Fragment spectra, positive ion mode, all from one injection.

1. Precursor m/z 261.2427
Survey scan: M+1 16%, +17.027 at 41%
• 59.0495=100% "C3H7O+"
• 57.0702=38% "C4H9+"
• 71.0860=32% "C5H11+"
• 103.0759=29% "C5H11O2+"
• 85.1016=21% "C6H13+"
• 112.8962=13%
• 121.0862=4%
• 135.9561=3%
• 118.9565=3%
• 63.9593=2%
• 102.9051=2%
• 173.8430=2%
• 177.9532=2%
• 54.0134=2%
• 157.1796=2%
Assignment: Ion C15H33O3+, likely [M+H]+ of C15H32O3; structure open. (p = 0.97). Eluted at 944 s. Collision energy 35.
Structure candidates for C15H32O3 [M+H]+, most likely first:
- 0.45 1-[2-(2-methoxyethoxy)ethoxy]decane, CCCCCCCCCCOCCOCCOC
- 0.55 other

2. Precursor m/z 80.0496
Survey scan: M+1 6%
• 80.0499=100% "C5H6N+ (precursor)"
• 53.0389=9% "C4H5+"
• 63.9980=2%
• 61.0895=1%
• 66.0583=1%
• 67.9835=1%
• 66.0170=1%
Assignment: The ion is C5H6N+. May be an in-source fragment. (p = 0.96). Eluted at 943 s. Collision energy 35.

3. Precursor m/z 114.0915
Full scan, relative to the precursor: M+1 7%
• 114.0918=100% "C6H12NO+ (precursor)"
• 79.0546=14% "C6H7+"
• 69.0703=13% "C5H9+"
• 96.0812=8% "C6H10N+"
• 55.0546=5% "C4H7+"
• 67.0544=2% "C5H7+"
• 55.0181=2% "C3H3O+"
• 97.0651=2% "C6H9O+"
• 72.0810=2% "C4H10N+"
• 68.0497=2% "C4H6N+"
• 95.0495=2%
• 86.0968=1% "C5H12N+"
• 70.0655=1% "C4H8N+"
• 51.0346=1%
Assignment: The ion is C6H12NO+. (p = 1.00). Eluted at 943 s. Collision energy 35.

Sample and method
Source: Vibrio cholerae
MS platform: Thermo Fusion Orbitrap
Material: bacterial cells
Strain: N16961 background
Method: hilic pos
This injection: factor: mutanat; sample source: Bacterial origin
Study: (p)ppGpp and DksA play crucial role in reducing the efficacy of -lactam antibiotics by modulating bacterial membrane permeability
